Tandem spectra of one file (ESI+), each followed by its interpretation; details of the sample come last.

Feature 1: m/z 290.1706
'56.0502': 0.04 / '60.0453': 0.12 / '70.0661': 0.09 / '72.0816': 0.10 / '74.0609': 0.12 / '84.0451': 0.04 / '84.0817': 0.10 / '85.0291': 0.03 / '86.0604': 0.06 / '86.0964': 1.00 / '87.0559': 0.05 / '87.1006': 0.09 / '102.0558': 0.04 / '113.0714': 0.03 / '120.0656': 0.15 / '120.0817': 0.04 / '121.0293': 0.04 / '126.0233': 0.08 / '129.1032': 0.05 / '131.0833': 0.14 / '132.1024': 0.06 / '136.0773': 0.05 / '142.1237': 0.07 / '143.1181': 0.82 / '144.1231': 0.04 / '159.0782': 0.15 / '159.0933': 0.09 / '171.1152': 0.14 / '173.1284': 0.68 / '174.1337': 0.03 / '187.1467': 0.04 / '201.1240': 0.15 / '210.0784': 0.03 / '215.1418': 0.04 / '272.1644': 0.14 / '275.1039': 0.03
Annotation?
Ion C12H24N3O5+, likely [M+H]+ of C12H23N3O5; structure open. tR 0.7 min.
Fragment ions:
  201.1240: C9H17N2O3+
  173.1284: C8H17N2O2+
  159.0782: C9H9N3+•
  143.1181: C7H15N2O+
  132.1024: C6H14NO2+
  129.1032: C6H13N2O+
  121.0293: C7H5O2+
  120.0817: C8H10N+
  120.0656: C4H10NO3+
  87.0559: C3H7N2O+
  86.0964: C5H12N+
  86.0604: C4H8NO+
  84.0817: C5H10N+
  84.0451: C4H6NO+
  74.0609: C3H8NO+
  72.0816: C4H10N+
  70.0661: C4H8N+
  60.0453: C2H6NO+
Candidates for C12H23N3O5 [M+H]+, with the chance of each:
  0.08 Gly-Thr-Ile, CCC(C)C(NC(=O)C(NC(=O)CN)C(C)O)C(=O)O
  0.04 Ser-Ala-Ile, CCC(C)C(NC(=O)C(C)NC(=O)C(N)CO)C(=O)O
  0.04 Gly-Ile-Thr, CCC(C)C(NC(=O)CN)C(=O)NC(C(=O)O)C(C)O
  0.84 other

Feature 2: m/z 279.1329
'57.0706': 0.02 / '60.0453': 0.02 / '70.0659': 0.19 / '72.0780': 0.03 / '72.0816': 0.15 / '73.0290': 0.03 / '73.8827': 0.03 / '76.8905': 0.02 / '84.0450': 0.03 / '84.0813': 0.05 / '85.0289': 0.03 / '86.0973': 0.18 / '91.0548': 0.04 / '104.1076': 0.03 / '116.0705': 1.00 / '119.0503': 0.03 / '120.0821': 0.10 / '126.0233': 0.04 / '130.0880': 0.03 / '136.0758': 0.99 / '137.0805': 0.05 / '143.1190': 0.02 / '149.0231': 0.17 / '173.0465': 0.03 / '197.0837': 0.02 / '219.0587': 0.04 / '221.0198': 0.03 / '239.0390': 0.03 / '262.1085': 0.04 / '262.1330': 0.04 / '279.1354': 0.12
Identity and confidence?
[M+H]+ of C14H18N2O4. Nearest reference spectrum tyrosyl-proline, NC(Cc1ccc(O)cc1)C(=O)N1CCCC1C(=O)O; the fit is partial, so an isomer is as likely. Compound class: Organic acids and derivatives > Carboxylic acids and derivatives. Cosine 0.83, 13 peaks. tR 0.9 min.
Fragment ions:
  279.1354: C14H19N2O4+ precursor
  262.1085: C14H16NO4+
  149.0231: C8H5O3+
  136.0758: C8H10NO+
  116.0705: C5H10NO2+
  91.0548: C7H7+
  86.0973: C5H12N+
  85.0289: C4H5O2+
  84.0813: C5H10N+
  84.0450: C4H6NO+
  72.0816: C4H10N+
  70.0659: C4H8N+

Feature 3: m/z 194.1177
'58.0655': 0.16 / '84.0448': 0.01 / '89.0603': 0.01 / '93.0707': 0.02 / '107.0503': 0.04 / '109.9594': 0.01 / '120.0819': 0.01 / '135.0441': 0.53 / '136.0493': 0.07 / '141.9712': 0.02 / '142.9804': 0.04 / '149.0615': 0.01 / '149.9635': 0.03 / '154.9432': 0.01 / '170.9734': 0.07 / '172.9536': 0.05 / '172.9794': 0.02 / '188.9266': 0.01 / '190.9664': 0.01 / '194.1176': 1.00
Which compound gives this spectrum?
Composition C11H16NO2+; not identified further. tR 1.3 min.
Fragment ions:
  194.1176: C11H16NO2+ precursor
  135.0441: C8H7O2+
  93.0707: C7H9+
  58.0655: C3H8N+
Candidates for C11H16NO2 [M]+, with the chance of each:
  0.15 (4-carboxyphenyl)methyl-trimethylazanium, C[N+](C)(C)Cc1ccc(C(=O)O)cc1
  0.07 C[N+](C)(C)CC(=O)c1ccc(O)cc1 (in silico)
  0.78 other

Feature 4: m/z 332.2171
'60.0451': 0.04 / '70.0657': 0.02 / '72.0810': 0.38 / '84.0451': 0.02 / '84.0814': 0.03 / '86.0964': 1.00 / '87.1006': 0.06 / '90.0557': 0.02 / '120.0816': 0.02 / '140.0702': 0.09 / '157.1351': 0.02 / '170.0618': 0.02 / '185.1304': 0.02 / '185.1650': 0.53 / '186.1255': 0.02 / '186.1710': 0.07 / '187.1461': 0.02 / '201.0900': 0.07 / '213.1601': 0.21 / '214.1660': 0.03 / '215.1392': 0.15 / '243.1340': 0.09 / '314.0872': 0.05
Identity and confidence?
Ion C15H30N3O5+, likely [M+H]+ of C15H29N3O5; structure open. tR 0.7 min.
Fragment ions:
  243.1340: C11H19N2O4+
  215.1392: C10H19N2O3+
  213.1601: C11H21N2O2+
  185.1650: C10H21N2O+
  140.0702: C7H10NO2+
  86.0964: C5H12N+
  72.0810: C4H10N+
Candidates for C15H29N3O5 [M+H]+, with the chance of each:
  0.09 Leu-Val-Thr, CC(C)CC(N)C(=O)NC(C(=O)NC(C(=O)O)C(C)O)C(C)C
  0.03 Ile-Val-Thr, CCC(C)C(N)C(=O)NC(C(=O)NC(C(=O)O)C(C)O)C(C)C
  0.88 other

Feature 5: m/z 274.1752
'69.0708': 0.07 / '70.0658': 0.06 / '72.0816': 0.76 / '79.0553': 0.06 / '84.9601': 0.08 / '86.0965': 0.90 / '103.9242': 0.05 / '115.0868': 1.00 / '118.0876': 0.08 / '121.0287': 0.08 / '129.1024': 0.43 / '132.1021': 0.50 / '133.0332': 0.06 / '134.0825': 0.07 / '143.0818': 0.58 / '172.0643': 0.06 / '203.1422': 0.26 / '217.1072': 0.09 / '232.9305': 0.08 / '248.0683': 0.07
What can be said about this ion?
Ion C12H24N3O4+, likely [M+H]+ of C12H23N3O4; structure open. tR 1.1 min.
Fragment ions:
  203.1422: C12H17N3+•
  143.0818: C6H11N2O2+
  132.1021: C6H14NO2+
  129.1024: C6H13N2O+
  121.0287: C7H5O2+
  115.0868: C5H11N2O+
  86.0965: C5H12N+
  72.0816: C4H10N+
  70.0658: C4H8N+
  69.0708: C5H9+

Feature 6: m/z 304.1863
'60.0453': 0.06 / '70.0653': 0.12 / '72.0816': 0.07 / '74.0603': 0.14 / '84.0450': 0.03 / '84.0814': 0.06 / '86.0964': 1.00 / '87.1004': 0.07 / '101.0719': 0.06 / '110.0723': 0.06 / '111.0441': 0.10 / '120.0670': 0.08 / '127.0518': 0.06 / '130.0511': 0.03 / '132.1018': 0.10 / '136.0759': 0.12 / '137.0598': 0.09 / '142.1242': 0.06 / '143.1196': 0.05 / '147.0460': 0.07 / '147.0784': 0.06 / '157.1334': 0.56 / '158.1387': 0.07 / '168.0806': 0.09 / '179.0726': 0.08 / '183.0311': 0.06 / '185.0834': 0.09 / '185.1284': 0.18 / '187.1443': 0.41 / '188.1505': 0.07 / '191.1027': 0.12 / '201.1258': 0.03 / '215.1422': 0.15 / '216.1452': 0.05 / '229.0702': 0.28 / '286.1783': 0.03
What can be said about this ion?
Ion C13H26N3O5+, likely [M+H]+ of C13H25N3O5; structure open. Class: Polypeptides. tR 0.6 min.
Fragment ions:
  215.1422: C13H17N3+•
  191.1027: C7H15N2O4+
  187.1443: C9H19N2O2+
  185.1284: C9H17N2O2+
  157.1334: C8H17N2O+
  137.0598: C8H9O2+
  136.0759: C8H10NO+
  132.1018: C6H14NO2+
  111.0441: C6H7O2+
  101.0719: C4H9N2O+
  86.0964: C5H12N+
  84.0814: C5H10N+
  74.0603: C3H8NO+
  72.0816: C4H10N+
  70.0653: C4H8N+
  60.0453: C2H6NO+
Candidates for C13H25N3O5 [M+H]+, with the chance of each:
  0.23 Ile-Ala-Thr, CCC(C)C(N)C(=O)NC(C)C(=O)NC(C(=O)O)C(C)O
  0.06 Leu-Ala-Thr, CC(C)CC(N)C(=O)NC(C)C(=O)NC(C(=O)O)C(C)O
  0.71 other

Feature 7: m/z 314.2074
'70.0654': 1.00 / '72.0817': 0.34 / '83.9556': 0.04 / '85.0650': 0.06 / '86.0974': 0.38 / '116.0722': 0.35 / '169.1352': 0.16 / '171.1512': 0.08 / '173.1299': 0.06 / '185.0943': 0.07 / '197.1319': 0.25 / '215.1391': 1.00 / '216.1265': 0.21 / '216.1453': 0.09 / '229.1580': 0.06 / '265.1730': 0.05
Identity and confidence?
Ion C15H28N3O4+, likely [M+H]+ of C15H27N3O4; structure open. tR 1.2 min.
Fragment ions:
  216.1265: C13H16N2O+•
  215.1391: C10H19N2O3+
  86.0974: C5H12N+
  85.0650: C5H9O+
  72.0817: C4H10N+
  70.0654: C4H8N+
Candidates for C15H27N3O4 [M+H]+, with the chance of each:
  0.22 Val-Pro-Val, CC(C)C(N)C(=O)N1CCCC1C(=O)NC(C(=O)O)C(C)C
  0.08 Pro-Val-Val, CC(C)C(NC(=O)C(NC(=O)C1CCCN1)C(C)C)C(=O)O
  0.06 Val-Val-Pro, CC(C)C(N)C(=O)NC(C(=O)N1CCCC1C(=O)O)C(C)C
  0.64 other

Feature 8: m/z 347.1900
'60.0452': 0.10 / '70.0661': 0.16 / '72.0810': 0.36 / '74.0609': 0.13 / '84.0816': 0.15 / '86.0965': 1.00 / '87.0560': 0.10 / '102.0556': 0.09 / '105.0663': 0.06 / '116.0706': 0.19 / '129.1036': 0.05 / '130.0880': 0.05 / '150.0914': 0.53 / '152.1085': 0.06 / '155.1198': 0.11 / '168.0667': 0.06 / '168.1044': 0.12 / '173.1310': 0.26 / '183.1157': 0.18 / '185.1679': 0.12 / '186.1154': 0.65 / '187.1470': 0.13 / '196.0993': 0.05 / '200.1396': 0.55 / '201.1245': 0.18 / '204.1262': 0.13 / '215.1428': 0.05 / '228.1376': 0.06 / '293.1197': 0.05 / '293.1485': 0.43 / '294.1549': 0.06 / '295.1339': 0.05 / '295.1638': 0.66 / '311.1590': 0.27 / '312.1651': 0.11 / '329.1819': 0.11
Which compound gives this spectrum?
Ion C14H27N4O6+, likely [M+H]+ of C14H26N4O6; structure open. tR 0.6 min.
Fragment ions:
  329.1819: C14H25N4O5+
  204.1262: C12H16N2O+•
  201.1245: C9H17N2O3+
  200.1396: C9H18N3O2+
  186.1154: C12H14N2+•
  150.0914: C9H12NO+
  116.0706: C5H10NO2+
  105.0663: C3H9N2O2+
  102.0556: C4H8NO2+
  87.0560: C3H7N2O+
  86.0965: C5H12N+
  84.0816: C5H10N+
  74.0609: C3H8NO+
  72.0810: C4H10N+
  70.0661: C4H8N+
  60.0452: C2H6NO+

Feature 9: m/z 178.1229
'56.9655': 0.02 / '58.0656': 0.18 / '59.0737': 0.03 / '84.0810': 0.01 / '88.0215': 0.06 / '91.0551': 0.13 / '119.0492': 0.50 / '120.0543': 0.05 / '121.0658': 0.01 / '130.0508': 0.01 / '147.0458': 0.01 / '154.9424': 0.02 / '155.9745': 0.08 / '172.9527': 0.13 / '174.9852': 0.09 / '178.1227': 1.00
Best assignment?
Composition C11H16NO+; not identified further. Class: Benzene and substituted derivatives. tR 0.9 min.
Fragment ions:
  178.1227: C11H16NO+ precursor
  119.0492: C8H7O+
  91.0551: C7H7+
  58.0656: C3H8N+
Candidates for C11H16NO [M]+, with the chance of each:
  0.28 (2-formylphenyl)methyl-trimethylazanium, C[N+](C)(C)Cc1ccccc1C=O
  0.22 (3-formylphenyl)methyl-trimethylazanium, C[N+](C)(C)Cc1cccc(C=O)c1
  0.10 trimethyl(phenacyl)azanium, C[N+](C)(C)CC(=O)c1ccccc1
  0.40 other

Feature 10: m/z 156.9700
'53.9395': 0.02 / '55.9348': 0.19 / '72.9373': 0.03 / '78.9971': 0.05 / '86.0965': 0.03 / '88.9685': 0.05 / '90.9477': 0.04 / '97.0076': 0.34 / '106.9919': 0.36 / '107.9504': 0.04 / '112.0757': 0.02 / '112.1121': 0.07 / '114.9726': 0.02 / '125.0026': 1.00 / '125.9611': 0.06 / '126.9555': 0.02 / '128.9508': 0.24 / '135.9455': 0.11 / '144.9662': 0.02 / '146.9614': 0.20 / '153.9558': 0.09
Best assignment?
No confident match or formula. tR 1.5 min.

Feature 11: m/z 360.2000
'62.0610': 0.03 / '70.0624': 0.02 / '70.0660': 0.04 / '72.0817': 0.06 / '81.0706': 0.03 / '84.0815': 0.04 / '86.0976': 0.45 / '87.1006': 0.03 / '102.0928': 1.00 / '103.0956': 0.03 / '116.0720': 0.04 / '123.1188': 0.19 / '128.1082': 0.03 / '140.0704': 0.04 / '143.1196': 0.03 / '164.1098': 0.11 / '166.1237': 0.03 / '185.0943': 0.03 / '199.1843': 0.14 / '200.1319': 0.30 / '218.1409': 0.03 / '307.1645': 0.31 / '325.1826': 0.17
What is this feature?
Not annotated. tR 1.4 min.

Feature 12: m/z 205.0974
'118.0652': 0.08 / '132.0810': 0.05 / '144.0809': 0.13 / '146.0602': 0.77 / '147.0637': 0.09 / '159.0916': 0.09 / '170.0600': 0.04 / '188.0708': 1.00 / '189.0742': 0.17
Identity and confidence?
Neutral formula C11H12N2O2 ([M+H]+); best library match Tryptophan, SMILES NC(Cc1c[nH]c2ccccc12)C(=O)O. Ambiguous: O=C(O)CNCc1c[nH]c2ccccc12 fits too. Belongs to Organoheterocyclic compounds > Indoles and derivatives. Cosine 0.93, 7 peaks. tR 1.1 min.
Fragment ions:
  188.0708: C11H10NO2+
  170.0600: C11H8NO+
  159.0916: C10H11N2+
  146.0602: C9H8NO+
  144.0809: C10H10N+
  132.0810: C9H10N+
  118.0652: C8H8N+

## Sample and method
Organism or sample type: Mus musculus
Acquired on: Q Exactive
Preparation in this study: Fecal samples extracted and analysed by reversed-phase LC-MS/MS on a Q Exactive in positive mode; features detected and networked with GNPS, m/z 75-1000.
Genotype: Ldlr knockout
Method: RPLC positive mode Q Exactive
Treatment: intermittent hypoxia and hypercapnia
Health: obstructive sleep apnea model
Time: age 12.5 weeks
Medium: high-fat diet
Material: feces
Dataset: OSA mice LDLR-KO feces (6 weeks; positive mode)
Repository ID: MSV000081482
